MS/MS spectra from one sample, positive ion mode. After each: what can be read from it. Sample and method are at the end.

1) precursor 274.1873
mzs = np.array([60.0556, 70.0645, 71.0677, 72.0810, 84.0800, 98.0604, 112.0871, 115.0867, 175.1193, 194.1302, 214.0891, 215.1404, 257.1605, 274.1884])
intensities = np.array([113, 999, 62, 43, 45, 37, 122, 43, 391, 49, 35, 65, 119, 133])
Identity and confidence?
C11H24N5O3+; most likely C11H23N5O3 as [M+H]+. No structure assigned. Class: Carboxylic acids and derivatives. Confidence 0.98. Retention time: 1.4 min.
Candidates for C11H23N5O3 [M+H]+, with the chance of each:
  Arg-Val, CC(C)C(NC(=O)C(N)CCCNC(=N)N)C(=O)O (0.20)
  other (0.80)
Annotated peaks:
  70.0645 C4H8N+
  72.0810 C4H10N+
  84.0800 C5H10N+
  112.0871 C5H10N3+
  115.0867 C5H11N2O+
  175.1193 C6H15N4O2+ loss of C5H9NO
  257.1605 C11H21N4O3+ loss of NH3
  274.1884 C11H24N5O3+ precursor

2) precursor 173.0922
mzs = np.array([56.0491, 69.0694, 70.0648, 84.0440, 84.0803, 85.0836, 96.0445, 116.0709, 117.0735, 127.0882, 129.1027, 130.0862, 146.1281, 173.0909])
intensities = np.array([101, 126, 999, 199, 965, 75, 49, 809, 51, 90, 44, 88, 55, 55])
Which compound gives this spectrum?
The ion is C7H13N2O3+. Confidence 1.00. Retention time: 1.4 min.
Annotated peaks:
  56.0491 C3H6N+
  69.0694 C5H9+
  70.0648 C4H8N+
  84.0440 C4H6NO+ loss of C3H7NO2
  84.0803 C5H10N+ loss of C2H3NO3
  96.0445 C5H6NO+ loss of C2H7NO2
  116.0709 C5H10NO2+ loss of C2H3NO
  129.1027 C6H13N2O+ loss of CO2
  130.0862 C6H12NO2+ loss of HNCO
  173.0909 C7H13N2O3+ precursor

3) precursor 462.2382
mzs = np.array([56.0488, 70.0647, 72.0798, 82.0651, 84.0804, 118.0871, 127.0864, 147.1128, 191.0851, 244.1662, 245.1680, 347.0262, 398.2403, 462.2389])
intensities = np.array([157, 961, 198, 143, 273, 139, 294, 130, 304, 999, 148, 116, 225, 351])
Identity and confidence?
C19H36N5O6S+; most likely C19H35N5O6S as [M+H]+. No structure assigned. Confidence 0.93. Retention time: 1.4 min.
Candidates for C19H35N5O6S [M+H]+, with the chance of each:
  CC(NC(=O)C(N)CCS(C)=O)C(=O)N1CCCC1C(=O)NC(CCCCN)C(=O)O (in silico) (0.13)
  other (0.87)
Annotated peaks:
  56.0488 C3H6N+
  70.0647 C4H8N+
  72.0798 C4H10N+
  82.0651 C5H8N+
  84.0804 C5H10N+
  118.0871 C5H12NO2+
  127.0864 C6H11N2O+
  147.1128 C6H15N2O2+
  244.1662 C11H22N3O3+
  398.2403 C18H32N5O5+ loss of CH4OS
  462.2389 C19H36N5O6S+ precursor

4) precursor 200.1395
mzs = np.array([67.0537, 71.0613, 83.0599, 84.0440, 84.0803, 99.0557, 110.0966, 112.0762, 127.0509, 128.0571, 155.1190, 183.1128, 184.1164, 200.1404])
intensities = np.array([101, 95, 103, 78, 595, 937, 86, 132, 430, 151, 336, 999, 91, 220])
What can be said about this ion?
The ion is C9H18N3O2+. Confidence 0.99. Retention time: 1.4 min.
Candidates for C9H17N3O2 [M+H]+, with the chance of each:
  3-(4-aminobutyl)-6-methylpiperazine-2,5-dione, CC1NC(=O)C(CCCCN)NC1=O (0.27)
  other (0.73)
Annotated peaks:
  67.0537 C5H7+
  71.0613 C3H7N2+
  83.0599 C4H7N2+
  84.0440 C4H6NO+
  84.0803 C5H10N+
  99.0557 C4H7N2O+
  110.0966 C7H12N+ loss of C2H6N2O2
  112.0762 C6H10NO+ loss of C3H8N2O
  127.0509 C5H7N2O2+ loss of C4H11N
  183.1128 C9H15N2O2+ loss of NH3
  200.1404 C9H18N3O2+ precursor

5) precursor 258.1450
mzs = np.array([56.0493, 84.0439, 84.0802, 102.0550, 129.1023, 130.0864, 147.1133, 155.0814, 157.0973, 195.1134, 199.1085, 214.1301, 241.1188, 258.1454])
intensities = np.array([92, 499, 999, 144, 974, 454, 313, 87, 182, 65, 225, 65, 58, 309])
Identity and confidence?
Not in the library, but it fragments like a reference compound (NC(CCCCNC(=O)CCC(N)C(=O)O)C(=O)O) offset by -18.0106 = -H2O. That gives C11H20N3O4+. The scaffold is a hypothesis. Retention time: 1.3 min.
Annotated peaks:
  56.0493 C3H6N+
  84.0439 C4H6NO+
  84.0802 C5H10N+
  102.0550 C4H8NO2+
  129.1023 C6H13N2O+
  130.0864 C6H12NO2+
  147.1133 C6H15N2O2+
  195.1134 C10H15N2O2+ loss of CH5NO2
  241.1188 C11H17N2O4+ loss of NH3
  258.1454 C11H20N3O4+ precursor

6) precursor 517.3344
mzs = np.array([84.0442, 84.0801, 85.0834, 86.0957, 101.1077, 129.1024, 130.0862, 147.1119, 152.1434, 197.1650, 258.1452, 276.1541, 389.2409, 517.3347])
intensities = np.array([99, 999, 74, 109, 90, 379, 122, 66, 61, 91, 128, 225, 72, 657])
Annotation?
C23H45N6O7+; most likely C23H44N6O7 as [M+H]+. No structure assigned. Confidence 0.96. Retention time: 1.5 min.
Annotated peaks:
  84.0442 C4H6NO+
  84.0801 C5H10N+
  86.0957 C5H12N+
  101.1077 C5H13N2+
  129.1024 C6H13N2O+
  130.0862 C6H12NO2+
  152.1434 C10H18N+
  197.1650 C11H21N2O+
  258.1452 C11H20N3O4+
  517.3347 C23H45N6O7+ precursor

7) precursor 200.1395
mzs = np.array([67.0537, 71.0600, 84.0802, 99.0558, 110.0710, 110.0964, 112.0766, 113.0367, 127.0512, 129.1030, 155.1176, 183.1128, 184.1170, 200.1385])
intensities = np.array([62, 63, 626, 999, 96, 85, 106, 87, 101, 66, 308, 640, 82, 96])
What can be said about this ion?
The ion is C9H18N3O2+. Confidence 0.99. Retention time: 1.4 min.
Candidates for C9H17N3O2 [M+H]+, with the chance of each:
  3-(4-aminobutyl)-6-methylpiperazine-2,5-dione, CC1NC(=O)C(CCCCN)NC1=O (0.27)
  other (0.73)
Annotated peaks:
  67.0537 C5H7+
  71.0600 C3H7N2+
  84.0802 C5H10N+
  99.0558 C4H7N2O+
  110.0710 C5H8N3+ loss of C4H10O2
  110.0964 C7H12N+ loss of C2H6N2O2
  112.0766 C6H10NO+ loss of C3H8N2O
  127.0512 C5H7N2O2+ loss of C4H11N
  129.1030 C6H13N2O+ loss of C3H5NO
  155.1176 C8H15N2O+ loss of CH3NO
  183.1128 C9H15N2O2+ loss of NH3
  200.1385 C9H18N3O2+ precursor

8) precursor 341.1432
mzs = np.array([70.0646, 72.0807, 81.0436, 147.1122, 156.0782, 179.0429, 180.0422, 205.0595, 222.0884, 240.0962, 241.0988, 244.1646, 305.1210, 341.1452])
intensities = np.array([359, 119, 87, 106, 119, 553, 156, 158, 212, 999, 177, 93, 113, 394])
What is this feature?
C12H22N4NaO6+; most likely C12H22N4O6 as [M+Na]+. No structure assigned. Confidence 0.92. Retention time: 1.4 min.
Candidates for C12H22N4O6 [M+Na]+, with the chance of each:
  Ala-Gln-Thr, CC(N)C(=O)NC(CCC(N)=O)C(=O)NC(C(=O)O)C(C)O (0.26)
  other (0.74)
Annotated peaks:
  70.0646 C4H8N+
  72.0807 C4H10N+
  147.1122 C6H15N2O2+
  156.0782 C9H11NNa+
  179.0429 C6H8N2NaO3+
  205.0595 C8H10N2NaO3+
  222.0884 C10H12N3O3+
  240.0962 C8H15N3NaO4+
  341.1452 C12H22N4NaO6+ precursor

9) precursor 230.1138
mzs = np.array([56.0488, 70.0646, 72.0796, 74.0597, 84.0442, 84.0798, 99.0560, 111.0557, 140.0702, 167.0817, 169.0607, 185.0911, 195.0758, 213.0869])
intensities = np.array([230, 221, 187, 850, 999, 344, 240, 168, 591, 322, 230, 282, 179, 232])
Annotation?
The ion is C9H16N3O4+. Confidence 0.96. Retention time: 1.4 min.
Annotated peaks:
  56.0488 C3H6N+
  70.0646 C4H8N+
  74.0597 C3H8NO+
  84.0442 C4H6NO+
  99.0560 C4H7N2O+
  111.0557 C5H7N2O+
  140.0702 C7H10NO2+ loss of C2H6N2O2
  167.0817 C8H11N2O2+ loss of CH5NO2
  169.0607 C7H9N2O3+ loss of C2H7NO
  195.0758 C9H11N2O3+ loss of H2O + NH3
  213.0869 C9H13N2O4+ loss of NH3

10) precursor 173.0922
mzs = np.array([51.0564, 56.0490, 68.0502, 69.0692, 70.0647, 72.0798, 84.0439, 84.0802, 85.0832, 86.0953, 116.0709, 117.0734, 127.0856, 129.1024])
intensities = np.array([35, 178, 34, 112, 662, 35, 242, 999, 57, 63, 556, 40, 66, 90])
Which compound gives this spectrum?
The ion is C7H13N2O3+. Confidence 1.00. Retention time: 1.5 min.
Annotated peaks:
  56.0490 C3H6N+
  69.0692 C5H9+
  70.0647 C4H8N+
  84.0439 C4H6NO+ loss of C3H7NO2
  84.0802 C5H10N+ loss of C2H3NO3
  116.0709 C5H10NO2+ loss of C2H3NO
  129.1024 C6H13N2O+ loss of CO2

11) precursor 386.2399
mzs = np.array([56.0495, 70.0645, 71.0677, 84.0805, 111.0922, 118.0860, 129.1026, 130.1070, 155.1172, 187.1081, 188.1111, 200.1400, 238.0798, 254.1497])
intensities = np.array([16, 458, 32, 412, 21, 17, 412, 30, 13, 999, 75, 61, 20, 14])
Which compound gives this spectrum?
C17H32N5O5+; most likely C17H31N5O5 as [M+H]+. No structure assigned. Confidence 1.00. Retention time: 1.3 min.
Candidates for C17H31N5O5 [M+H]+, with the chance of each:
  CC(NC(=O)C1CCCN1C(=O)C(C)NC(=O)C(N)CCCCN)C(=O)O (in silico) (0.14)
  CC(N)C(=O)NC(CCCCN)C(=O)N1CCCC1C(=O)NC(C)C(=O)O (in silico) (0.03)
  other (0.83)
Annotated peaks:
  70.0645 C4H8N+
  84.0805 C5H10N+
  129.1026 C6H13N2O+
  187.1081 C8H15N2O3+
  200.1400 C9H18N3O2+

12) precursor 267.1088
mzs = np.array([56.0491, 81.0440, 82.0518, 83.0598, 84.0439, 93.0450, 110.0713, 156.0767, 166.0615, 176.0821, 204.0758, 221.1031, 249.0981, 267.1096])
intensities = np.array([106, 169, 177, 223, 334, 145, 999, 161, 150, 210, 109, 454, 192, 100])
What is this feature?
The ion is C11H15N4O4+. Class: Carboxylic acids and derivatives. Confidence 1.00. Retention time: 1.3 min.
Candidates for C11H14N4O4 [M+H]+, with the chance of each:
  O=C(O)CCC1NC(=O)C(Cc2cnc[nH]2)NC1=O (in silico) (0.08)
  O=C1CCC(C(=O)NC(Cc2cnc[nH]2)C(=O)O)N1 (0.03)
  other (0.89)
Annotated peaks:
  56.0491 C3H6N+
  81.0440 C4H5N2+
  83.0598 C4H7N2+
  84.0439 C4H6NO+
  93.0450 C5H5N2+
  110.0713 C5H8N3+
  156.0767 C6H10N3O2+
  166.0615 C7H8N3O2+
  176.0821 C9H10N3O+ loss of C2H5NO3
  221.1031 C10H13N4O2+ loss of CH2O2
  249.0981 C11H13N4O3+ loss of H2O
  267.1096 C11H15N4O4+ precursor

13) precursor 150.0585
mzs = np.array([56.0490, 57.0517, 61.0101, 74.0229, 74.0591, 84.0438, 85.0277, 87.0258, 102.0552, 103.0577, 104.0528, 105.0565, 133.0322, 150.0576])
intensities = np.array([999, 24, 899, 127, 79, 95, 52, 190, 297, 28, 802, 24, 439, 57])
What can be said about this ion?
Level 2: Methionine | C5H11NO2S | [M+H]+ | CSCCC(N)C(=O)O Stereochemistry is not determined. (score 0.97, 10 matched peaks). Retention time: 1.5 min.
Annotated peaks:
  56.0490 C3H6N+ loss of C2H6O2S
  61.0101 C2H5S+ loss of C3H7NO2
  74.0229 C2H4NO2+ loss of C3H8S
  84.0438 C4H6NO+ loss of CH6OS
  85.0277 C4H5O2+ loss of CH7NS
  87.0258 C4H7S+ loss of CH5NO2
  102.0552 C4H8NO2+ loss of CH4S
  104.0528 C4H10NS+ loss of CH2O2
  133.0322 C5H9O2S+ loss of NH3
  150.0576 C5H12NO2S+ precursor

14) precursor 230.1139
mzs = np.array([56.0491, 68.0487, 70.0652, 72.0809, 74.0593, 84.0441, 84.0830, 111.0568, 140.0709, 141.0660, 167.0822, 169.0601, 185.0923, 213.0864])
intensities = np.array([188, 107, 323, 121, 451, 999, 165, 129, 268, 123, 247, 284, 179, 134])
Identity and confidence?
The ion is C9H16N3O4+. Confidence 0.96. Retention time: 1.4 min.
Annotated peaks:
  56.0491 C3H6N+
  68.0487 C4H6N+
  70.0652 C4H8N+
  72.0809 C4H10N+
  74.0593 C3H8NO+
  84.0441 C4H6NO+
  140.0709 C7H10NO2+ loss of C2H6N2O2
  141.0660 C6H9N2O2+ loss of C3H7NO2
  167.0822 C8H11N2O2+ loss of CH5NO2
  169.0601 C7H9N2O3+ loss of C2H7NO
  185.0923 C8H13N2O3+ loss of CH3NO
  213.0864 C9H13N2O4+ loss of NH3

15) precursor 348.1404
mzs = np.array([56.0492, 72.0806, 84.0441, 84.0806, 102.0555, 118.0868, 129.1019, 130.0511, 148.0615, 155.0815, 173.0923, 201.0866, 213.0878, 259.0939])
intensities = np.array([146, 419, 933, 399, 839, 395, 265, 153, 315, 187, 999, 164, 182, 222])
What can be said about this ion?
C13H22N3O8+; most likely C13H21N3O8 as [M+H]+. No structure assigned. Confidence 0.98. Retention time: 1.5 min.
Annotated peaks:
  56.0492 C3H6N+
  72.0806 C4H10N+
  84.0441 C4H6NO+
  84.0806 C5H10N+
  102.0555 C4H8NO2+
  118.0868 C5H12NO2+
  129.1019 C6H13N2O+
  148.0615 C5H10NO4+
  155.0815 C7H11N2O2+
  173.0923 C7H13N2O3+
  201.0866 C8H13N2O4+
  213.0878 C9H13N2O4+

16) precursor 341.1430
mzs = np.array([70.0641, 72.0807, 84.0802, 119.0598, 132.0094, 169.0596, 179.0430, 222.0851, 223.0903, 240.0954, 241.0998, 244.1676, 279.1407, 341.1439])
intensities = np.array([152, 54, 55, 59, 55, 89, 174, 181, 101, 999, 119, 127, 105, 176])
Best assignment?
C12H22N4NaO6+; most likely C12H22N4O6 as [M+Na]+. No structure assigned. Confidence 0.92. Retention time: 1.4 min.
Candidates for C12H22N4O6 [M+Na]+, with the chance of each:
  Ala-Gln-Thr, CC(N)C(=O)NC(CCC(N)=O)C(=O)NC(C(=O)O)C(C)O (0.26)
  other (0.74)
Annotated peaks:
  72.0807 C4H10N+
  84.0802 C5H10N+
  119.0598 C7H7N2+
  179.0430 C6H8N2NaO3+
  222.0851 C8H13N3NaO3+
  240.0954 C8H15N3NaO4+
  341.1439 C12H22N4NaO6+ precursor

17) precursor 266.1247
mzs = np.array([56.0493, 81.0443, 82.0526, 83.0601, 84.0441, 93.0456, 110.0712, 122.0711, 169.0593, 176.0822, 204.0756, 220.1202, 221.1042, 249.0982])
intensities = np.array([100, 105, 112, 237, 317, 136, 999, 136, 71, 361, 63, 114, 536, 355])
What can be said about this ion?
C11H16N5O3+; most likely C11H15N5O3 as [M+H]+. No structure assigned. Confidence 0.85. Retention time: 1.3 min.
Candidates, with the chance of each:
  NC(=O)CCC1NC(=O)C(Cc2cnc[nH]2)NC1=O as [M+H]+ (in silico) (0.16)
  NC(=O)C(Cc1cnc[nH]1)NC(=O)C1CCC(=O)N1 as [M+H]+ (0.06)
  glutaminylhistidine, NC(=O)CCC(N)C(=O)NC(Cc1cnc[nH]1)C(=O)O as [M+H-H2O]+ (0.03)
  other (0.75)
Annotated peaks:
  56.0493 C3H6N+
  81.0443 C4H5N2+
  83.0601 C4H7N2+
  84.0441 C4H6NO+
  93.0456 C5H5N2+
  110.0712 C5H8N3+
  122.0711 C6H8N3+
  176.0822 C9H10N3O+ loss of C2H6N2O2
  220.1202 C10H14N5O+ loss of CH2O2
  221.1042 C10H13N4O2+ loss of CH3NO
  249.0982 C11H13N4O3+ loss of NH3

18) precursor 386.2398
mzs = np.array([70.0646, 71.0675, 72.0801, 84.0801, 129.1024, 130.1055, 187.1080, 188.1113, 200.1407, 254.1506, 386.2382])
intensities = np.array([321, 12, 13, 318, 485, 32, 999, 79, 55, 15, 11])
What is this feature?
C17H32N5O5+; most likely C17H31N5O5 as [M+H]+. No structure assigned. Confidence 0.99. Retention time: 1.3 min.
Candidates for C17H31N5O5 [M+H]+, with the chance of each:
  CC(NC(=O)C1CCCN1C(=O)C(C)NC(=O)C(N)CCCCN)C(=O)O (in silico) (0.14)
  CC(N)C(=O)NC(CCCCN)C(=O)N1CCCC1C(=O)NC(C)C(=O)O (in silico) (0.03)
  other (0.83)
Annotated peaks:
  70.0646 C4H8N+
  84.0801 C5H10N+
  129.1024 C6H13N2O+
  187.1080 C8H15N2O3+
  386.2382 C17H32N5O5+ precursor

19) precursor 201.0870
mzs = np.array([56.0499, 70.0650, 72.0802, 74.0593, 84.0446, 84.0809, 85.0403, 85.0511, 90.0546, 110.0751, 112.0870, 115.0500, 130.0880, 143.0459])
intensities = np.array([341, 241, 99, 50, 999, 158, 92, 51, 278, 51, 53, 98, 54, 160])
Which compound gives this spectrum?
The ion is C8H13N2O4+. Confidence 1.00. Retention time: 1.3 min.
Annotated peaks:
  56.0499 C3H6N+
  70.0650 C4H8N+
  72.0802 C4H10N+
  74.0593 C3H8NO+
  84.0446 C4H6NO+
  84.0809 C5H10N+
  85.0403 C3H5N2O+
  90.0546 C3H8NO2+
  115.0500 C4H7N2O2+ loss of C4H6O2
  143.0459 C5H7N2O3+ loss of C3H6O

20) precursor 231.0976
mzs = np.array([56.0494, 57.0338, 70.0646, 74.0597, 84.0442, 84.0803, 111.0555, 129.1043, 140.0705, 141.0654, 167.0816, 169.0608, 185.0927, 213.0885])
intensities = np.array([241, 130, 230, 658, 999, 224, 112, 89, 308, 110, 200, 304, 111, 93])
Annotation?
The ion is C9H15N2O5+. Confidence 1.00. Retention time: 1.5 min.
Annotated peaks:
  56.0494 C3H6N+
  57.0338 C3H5O+
  70.0646 C4H8N+
  74.0597 C3H8NO+
  84.0442 C4H6NO+
  84.0803 C5H10N+
  111.0555 C5H7N2O+
  140.0705 C7H10NO2+ loss of C2H5NO3
  141.0654 C6H9N2O2+ loss of C3H6O3
  167.0816 C8H11N2O2+ loss of CH2O2 + H2O
  169.0608 C7H9N2O3+ loss of C2H6O2
  185.0927 C8H13N2O3+ loss of CH2O2

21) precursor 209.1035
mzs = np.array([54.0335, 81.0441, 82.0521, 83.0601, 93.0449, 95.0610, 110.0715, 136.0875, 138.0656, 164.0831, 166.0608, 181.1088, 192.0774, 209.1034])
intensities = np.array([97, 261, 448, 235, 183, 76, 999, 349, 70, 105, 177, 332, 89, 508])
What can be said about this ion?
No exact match. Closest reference: Cyclo(his-pro), O=C1NC(Cc2cnc[nH]2)C(=O)N2CCCC12 ([M+H]+ 235.1190), shifted by -26.0157 (-C2H2). Formula C9H12N4O2, [M+H]+. Likely change: C2H2 fewer. The scaffold is a hypothesis. Retention time: 1.3 min.
Annotated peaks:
  54.0335 C3H4N+
  81.0441 C4H5N2+
  83.0601 C4H7N2+
  93.0449 C5H5N2+
  95.0610 C5H7N2+
  110.0715 C5H8N3+ loss of C4H5NO2
  136.0875 C7H10N3+ loss of C2H3NO2
  138.0656 C6H8N3O+ loss of C3H5NO
  166.0608 C7H8N3O2+ loss of C2H5N
  181.1088 C8H13N4O+ loss of CO
  209.1034 C9H13N4O2+ precursor

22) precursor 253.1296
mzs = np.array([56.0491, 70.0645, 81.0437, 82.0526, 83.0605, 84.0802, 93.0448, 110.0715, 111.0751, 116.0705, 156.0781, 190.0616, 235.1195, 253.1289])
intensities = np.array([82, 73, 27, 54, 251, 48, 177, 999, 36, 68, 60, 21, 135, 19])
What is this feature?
The ion is C11H17N4O3+. Confidence 1.00. Retention time: 1.3 min.
Annotated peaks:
  56.0491 C3H6N+
  70.0645 C4H8N+
  83.0605 C4H7N2+
  84.0802 C5H10N+
  93.0448 C5H5N2+
  110.0715 C5H8N3+
  116.0705 C5H10NO2+
  235.1195 C11H15N4O2+ loss of H2O
  253.1289 C11H17N4O3+ precursor

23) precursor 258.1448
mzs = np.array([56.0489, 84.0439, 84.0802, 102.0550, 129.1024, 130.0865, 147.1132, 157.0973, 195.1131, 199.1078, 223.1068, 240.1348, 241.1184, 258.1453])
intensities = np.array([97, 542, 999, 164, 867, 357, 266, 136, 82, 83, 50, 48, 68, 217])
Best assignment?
Level 3: related to the [M+H]+ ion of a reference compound, NC(CCCCNC(=O)CCC(N)C(=O)O)C(=O)O, with -H2O (-18.0106 Da). Ion formula C11H20N3O4+. The formula is firmer than the structure. Retention time: 1.4 min.
Annotated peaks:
  56.0489 C3H6N+
  84.0439 C4H6NO+
  84.0802 C5H10N+
  102.0550 C4H8NO2+
  129.1024 C6H13N2O+
  130.0865 C6H12NO2+
  147.1132 C6H15N2O2+
  195.1131 C10H15N2O2+ loss of CH5NO2
  240.1348 C11H18N3O3+ loss of H2O
  241.1184 C11H17N2O4+ loss of NH3
  258.1453 C11H20N3O4+ precursor

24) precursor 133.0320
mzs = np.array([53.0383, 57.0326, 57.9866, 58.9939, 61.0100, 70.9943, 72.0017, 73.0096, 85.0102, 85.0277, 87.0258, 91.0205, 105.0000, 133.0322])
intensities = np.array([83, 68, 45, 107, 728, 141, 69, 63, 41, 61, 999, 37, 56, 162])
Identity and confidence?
C5H9O2S+; most likely C5H8O2S as [M+H]+. No structure assigned. Confidence 0.91. Retention time: 1.5 min.
Candidates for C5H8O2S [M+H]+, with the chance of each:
  3-methylsulfanyloxolan-2-one, CSC1CCOC1=O (0.42)
  other (0.58)
Annotated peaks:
  53.0383 C4H5+ loss of CH4O2S
  57.0326 C3H5O+ loss of C2H4OS
  61.0100 C2H5S+ loss of C3H4O2
  70.9943 C3H3S+ loss of C2H6O2
  85.0102 C4H5S+ loss of CH4O2
  85.0277 C4H5O2+ loss of CH4S
  87.0258 C4H7S+ loss of CH2O2
  105.0000 C3H5O2S+ loss of C2H4
  133.0322 C5H9O2S+ precursor

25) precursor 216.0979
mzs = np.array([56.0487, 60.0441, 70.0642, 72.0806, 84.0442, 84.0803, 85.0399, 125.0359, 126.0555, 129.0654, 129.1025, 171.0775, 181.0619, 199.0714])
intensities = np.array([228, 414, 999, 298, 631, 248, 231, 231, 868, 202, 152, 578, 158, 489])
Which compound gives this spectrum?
The ion is C8H14N3O4+. Confidence 0.99. Retention time: 1.4 min.
Annotated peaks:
  56.0487 C3H6N+
  60.0441 C2H6NO+
  70.0642 C4H8N+
  72.0806 C4H10N+
  84.0442 C4H6NO+
  84.0803 C5H10N+
  85.0399 C3H5N2O+
  126.0555 C6H8NO2+ loss of C2H6N2O2
  129.0654 C5H9N2O2+ loss of C3H5NO2
  129.1025 C6H13N2O+ loss of C2HNO3
  171.0775 C7H11N2O3+ loss of CH3NO
  181.0619 C8H9N2O3+ loss of H2O + NH3
  199.0714 C8H11N2O4+ loss of NH3

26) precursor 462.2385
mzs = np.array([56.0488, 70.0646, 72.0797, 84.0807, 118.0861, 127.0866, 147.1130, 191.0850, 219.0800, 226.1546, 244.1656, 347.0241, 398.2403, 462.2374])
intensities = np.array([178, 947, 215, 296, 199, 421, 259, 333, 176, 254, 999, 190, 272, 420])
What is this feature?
C19H36N5O6S+; most likely C19H35N5O6S as [M+H]+. No structure assigned. Confidence 0.93. Retention time: 1.4 min.
Candidates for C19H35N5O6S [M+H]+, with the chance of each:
  CC(NC(=O)C(N)CCS(C)=O)C(=O)N1CCCC1C(=O)NC(CCCCN)C(=O)O (in silico) (0.13)
  other (0.87)
Annotated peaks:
  56.0488 C3H6N+
  70.0646 C4H8N+
  84.0807 C5H10N+
  118.0861 C5H12NO2+
  127.0866 C6H11N2O+
  147.1130 C6H15N2O2+
  226.1546 C11H20N3O2+
  244.1656 C11H22N3O3+
  398.2403 C18H32N5O5+ loss of CH4OS
  462.2374 C19H36N5O6S+ precursor

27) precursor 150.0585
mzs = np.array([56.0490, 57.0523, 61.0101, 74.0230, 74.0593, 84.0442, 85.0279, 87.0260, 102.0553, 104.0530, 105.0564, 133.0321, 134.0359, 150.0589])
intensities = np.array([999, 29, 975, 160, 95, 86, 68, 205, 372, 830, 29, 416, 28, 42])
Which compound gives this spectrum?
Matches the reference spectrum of Methionine. Formula C5H11NO2S, ion [M+H]+, structure CSCCC(N)C(=O)O. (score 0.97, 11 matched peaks). Retention time: 1.5 min.
Annotated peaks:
  56.0490 C3H6N+ loss of C2H6O2S
  61.0101 C2H5S+ loss of C3H7NO2
  74.0230 C2H4NO2+ loss of C3H8S
  74.0593 C3H8NO+ loss of C2H4OS
  84.0442 C4H6NO+ loss of CH6OS
  85.0279 C4H5O2+ loss of CH7NS
  87.0260 C4H7S+ loss of CH5NO2
  102.0553 C4H8NO2+ loss of CH4S
  104.0530 C4H10NS+ loss of CH2O2
  133.0321 C5H9O2S+ loss of NH3
  150.0589 C5H12NO2S+ precursor

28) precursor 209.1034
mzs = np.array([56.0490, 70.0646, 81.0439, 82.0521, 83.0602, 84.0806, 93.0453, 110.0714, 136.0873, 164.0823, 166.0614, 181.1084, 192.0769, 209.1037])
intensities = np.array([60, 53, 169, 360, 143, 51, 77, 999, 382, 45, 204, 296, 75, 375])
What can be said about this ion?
The ion is C9H13N4O2+. Class: Carboxylic acids and derivatives. Confidence 1.00. Retention time: 1.3 min.
Annotated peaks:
  56.0490 C3H6N+
  70.0646 C4H8N+
  81.0439 C4H5N2+
  83.0602 C4H7N2+
  84.0806 C5H10N+
  93.0453 C5H5N2+
  110.0714 C5H8N3+ loss of C4H5NO2
  136.0873 C7H10N3+ loss of C2H3NO2
  164.0823 C8H10N3O+ loss of CH3NO
  166.0614 C7H8N3O2+ loss of C2H5N
  181.1084 C8H13N4O+ loss of CO
  192.0769 C9H10N3O2+ loss of NH3
  209.1037 C9H13N4O2+ precursor

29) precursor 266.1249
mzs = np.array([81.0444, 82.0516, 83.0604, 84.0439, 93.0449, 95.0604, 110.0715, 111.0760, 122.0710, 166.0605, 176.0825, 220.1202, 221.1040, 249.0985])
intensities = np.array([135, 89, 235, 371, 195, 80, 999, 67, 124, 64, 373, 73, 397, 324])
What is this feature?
C11H16N5O3+; most likely C11H15N5O3 as [M+H]+. No structure assigned. Confidence 0.85. Retention time: 1.3 min.
Candidates, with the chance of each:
  NC(=O)CCC1NC(=O)C(Cc2cnc[nH]2)NC1=O as [M+H]+ (in silico) (0.16)
  NC(=O)C(Cc1cnc[nH]1)NC(=O)C1CCC(=O)N1 as [M+H]+ (0.06)
  glutaminylhistidine, NC(=O)CCC(N)C(=O)NC(Cc1cnc[nH]1)C(=O)O as [M+H-H2O]+ (0.03)
  other (0.75)
Annotated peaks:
  81.0444 C4H5N2+
  83.0604 C4H7N2+
  84.0439 C4H6NO+
  93.0449 C5H5N2+
  95.0604 C5H7N2+
  110.0715 C5H8N3+
  122.0710 C6H8N3+
  166.0605 C7H8N3O2+
  176.0825 C9H10N3O+ loss of C2H6N2O2
  220.1202 C10H14N5O+ loss of CH2O2
  221.1040 C10H13N4O2+ loss of CH3NO
  249.0985 C11H13N4O3+ loss of NH3

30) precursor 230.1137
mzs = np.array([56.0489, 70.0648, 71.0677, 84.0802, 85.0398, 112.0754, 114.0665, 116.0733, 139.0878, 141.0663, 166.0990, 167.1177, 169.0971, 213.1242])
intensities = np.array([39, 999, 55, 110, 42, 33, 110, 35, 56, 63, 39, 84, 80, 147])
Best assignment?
C9H16N3O4+; most likely C9H15N3O4 as [M+H]+. No structure assigned. Confidence 0.97. Retention time: 1.3 min.
Annotated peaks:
  70.0648 C4H8N+
  84.0802 C5H10N+
  85.0398 C3H5N2O+
  114.0665 C4H8N3O+
  141.0663 C6H9N2O2+ loss of C3H7NO2
  169.0971 C8H13N2O2+ loss of CH3NO2

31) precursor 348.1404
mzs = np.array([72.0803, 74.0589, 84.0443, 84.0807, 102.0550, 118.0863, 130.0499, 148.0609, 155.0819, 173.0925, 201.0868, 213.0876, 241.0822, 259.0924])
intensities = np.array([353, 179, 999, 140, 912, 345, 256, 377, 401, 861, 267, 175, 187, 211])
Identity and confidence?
C13H22N3O8+; most likely C13H21N3O8 as [M+H]+. No structure assigned. Confidence 0.97. Retention time: 1.5 min.
Annotated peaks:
  72.0803 C4H10N+
  84.0443 C4H6NO+
  84.0807 C5H10N+
  102.0550 C4H8NO2+
  118.0863 C5H12NO2+
  130.0499 C5H8NO3+
  148.0609 C5H10NO4+
  155.0819 C7H11N2O2+
  173.0925 C7H13N2O3+
  201.0868 C8H13N2O4+
  213.0876 C9H13N2O4+
  241.0822 C10H13N2O5+
  259.0924 C10H15N2O6+ loss of C3H7NO2

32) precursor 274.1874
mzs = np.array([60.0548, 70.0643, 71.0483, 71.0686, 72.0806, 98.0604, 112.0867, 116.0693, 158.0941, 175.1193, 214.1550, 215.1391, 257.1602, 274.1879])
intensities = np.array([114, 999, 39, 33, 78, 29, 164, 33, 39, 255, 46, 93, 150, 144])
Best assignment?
C11H24N5O3+; most likely C11H23N5O3 as [M+H]+. No structure assigned. Confidence 0.99. Retention time: 1.4 min.
Candidates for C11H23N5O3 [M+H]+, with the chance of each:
  Arg-Val, CC(C)C(NC(=O)C(N)CCCNC(=N)N)C(=O)O (0.20)
  other (0.80)
Annotated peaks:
  70.0643 C4H8N+
  72.0806 C4H10N+
  112.0867 C5H10N3+
  175.1193 C6H15N4O2+ loss of C5H9NO
  214.1550 C10H20N3O2+ loss of CH4N2O
  215.1391 C10H19N2O3+ loss of CH5N3
  257.1602 C11H21N4O3+ loss of NH3
  274.1879 C11H24N5O3+ precursor

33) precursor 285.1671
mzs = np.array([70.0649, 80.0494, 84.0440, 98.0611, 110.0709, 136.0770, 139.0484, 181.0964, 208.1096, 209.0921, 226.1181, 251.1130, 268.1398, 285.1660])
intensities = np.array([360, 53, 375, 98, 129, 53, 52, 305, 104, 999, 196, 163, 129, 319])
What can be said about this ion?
C11H21N6O3+; most likely C11H20N6O3 as [M+H]+. No structure assigned. Class: Carboxylic acids and derivatives. Confidence 0.84. Retention time: 1.4 min.
Candidates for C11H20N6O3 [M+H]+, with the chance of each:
  N=C(N)NCCCC1NC(=O)C(CCC(N)=O)NC1=O (in silico) (0.14)
  other (0.86)
Annotated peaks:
  70.0649 C4H8N+
  80.0494 C5H6N+
  84.0440 C4H6NO+
  98.0611 C5H8NO+
  110.0709 C5H8N3+
  181.0964 C9H13N2O2+
  226.1181 C10H16N3O3+ loss of CH5N3
  268.1398 C11H18N5O3+ loss of NH3
  285.1660 C11H21N6O3+ precursor

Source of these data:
Organism: Pseudomonas aeruginosa
MS platform: timsTOF Pro
Study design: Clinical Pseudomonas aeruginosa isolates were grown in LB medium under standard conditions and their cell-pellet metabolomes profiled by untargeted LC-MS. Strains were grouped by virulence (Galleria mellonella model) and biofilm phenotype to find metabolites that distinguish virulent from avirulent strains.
Extract: methanol
Medium: LB medium
Time: grown to OD600 about 2
Method: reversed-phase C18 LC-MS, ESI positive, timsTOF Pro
Material: bacterial cell pellet
Strain: isolate ESP046
Project: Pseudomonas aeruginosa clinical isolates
Keywords: Pseudomonas aeruginosa
